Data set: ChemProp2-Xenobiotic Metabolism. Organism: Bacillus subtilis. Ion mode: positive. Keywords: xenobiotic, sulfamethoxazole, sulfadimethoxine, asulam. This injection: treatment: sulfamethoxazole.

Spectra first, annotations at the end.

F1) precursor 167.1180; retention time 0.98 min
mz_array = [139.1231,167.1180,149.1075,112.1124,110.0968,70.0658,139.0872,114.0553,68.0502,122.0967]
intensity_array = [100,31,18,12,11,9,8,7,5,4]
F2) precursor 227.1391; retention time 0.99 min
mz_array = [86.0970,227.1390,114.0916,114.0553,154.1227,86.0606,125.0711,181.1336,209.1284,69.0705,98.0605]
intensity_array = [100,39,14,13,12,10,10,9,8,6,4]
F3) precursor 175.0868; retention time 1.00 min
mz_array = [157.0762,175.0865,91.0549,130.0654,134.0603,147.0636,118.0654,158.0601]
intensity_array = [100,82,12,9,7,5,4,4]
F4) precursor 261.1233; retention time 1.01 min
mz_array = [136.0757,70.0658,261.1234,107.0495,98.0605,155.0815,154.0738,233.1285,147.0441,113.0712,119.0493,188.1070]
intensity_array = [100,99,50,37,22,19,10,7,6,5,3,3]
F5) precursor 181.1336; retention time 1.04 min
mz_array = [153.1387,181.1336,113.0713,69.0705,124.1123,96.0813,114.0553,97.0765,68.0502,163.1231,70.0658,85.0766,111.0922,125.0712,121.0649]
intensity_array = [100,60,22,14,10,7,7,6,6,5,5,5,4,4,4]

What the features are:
F1 (167.1180): Composition C9H15N2O+; not identified further. Estimated probability 1.00.
Assigned peaks: 68.0502: C4H6N+ (C5H9NO lost); 70.0658: C4H8N+ (C5H7NO lost); 110.0968: C7H12N+ (C2H3NO lost); 112.1124: C7H14N+ (C2HNO lost); 139.0872: C7H11N2O+ (C2H4 lost); 139.1231: C8H15N2+ (CO lost); 149.1075: C9H13N2+ (H2O lost); 167.1180: C9H15N2O+ (precursor)
F2 (227.1391): C11H19N2O3+; most likely C11H18N2O3 as [M+H]+. No structure assigned. Estimated probability 0.83.
Assigned peaks: 69.0705: C5H9+; 86.0606: C4H8NO+; 86.0970: C5H12N+; 98.0605: C5H8NO+; 114.0553: C5H8NO2+; 114.0916: C6H12NO+; 125.0711: C6H9N2O+; 154.1227: C9H16NO+ (C2H3NO2 lost); 181.1336: C10H17N2O+ (CH2O2 lost); 209.1284: C11H17N2O2+ (H2O lost); 227.1390: C11H19N2O3+ (precursor)
Possible structures for C11H18N2O3 [M+H]+ (probability): cyclo(L-Leu-L-4-Hyp), CC(C)CC1NC(=O)C2CC(O)CN2C1=O (15%); CC(C)CC1NC(=O)C2C(O)CCN2C1=O (11%); CCC(C)C1NC(=O)C2CC(O)CN2C1=O (6%); CCC(C)C1NC(=O)C2C(O)CCN2C1=O (4%); CC(C)CC1N=C(O)C2CCC(O)N2C1=O (3%); other (61%)
F3 (175.0868): Composition C10H11N2O+; not identified further. Possibly formed in the source. Estimated probability 1.00.
Assigned peaks: 91.0549: C7H7+ (C3H4N2O lost); 118.0654: C8H8N+ (C2H3NO lost); 130.0654: C9H8N+ (CH3NO lost); 134.0603: C8H8NO+ (C2H3N lost); 157.0762: C10H9N2+ (H2O lost); 158.0601: C10H8NO+ (NH3 lost); 175.0865: C10H11N2O+ (precursor)
F4 (261.1233): [M+H]+, C14H16N2O3, O=C1C(Cc2ccc(O)cc2)N=C(O)C2CCCN12, cyclo(tyrosyl-prolyl) [level 2].
Assigned peaks: 70.0658: C4H8N+ pyrrolinium (proline/pyrrolidine immonium); 98.0605: C5H8NO+; 107.0495: C7H7O+ hydroxybenzyl; 113.0712: C5H9N2O+; 119.0493: C8H7O+; 136.0757: C8H10NO+ tyrosine immonium; 147.0441: C9H7O2+; 154.0738: C7H10N2O2+•; 155.0815: C7H11N2O2+ (piece *C1N=C(O)C2CCCN2C1=O); 188.1070: C12H14NO+ (C2H3NO2 lost); 233.1285: C13H17N2O2+ (CO lost); 261.1234: C14H17N2O3+ (precursor)
F5 (181.1336): Composition C10H17N2O+; not identified further. Estimated probability 1.00.
Assigned peaks: 68.0502: C4H6N+; 69.0705: C5H9+; 70.0658: C4H8N+; 85.0766: C4H9N2+ (C6H8O lost); 96.0813: C6H10N+ (C4H7NO lost); 97.0765: C5H9N2+ (C5H8O lost); 111.0922: C6H11N2+ (C4H6O lost); 113.0713: C5H9N2O+ (C5H8 lost); 124.1123: C8H14N+ (C2H3NO lost); 153.1387: C9H17N2+ (CO lost); 163.1231: C10H15N2+ (H2O lost); 181.1336: C10H17N2O+ (precursor)
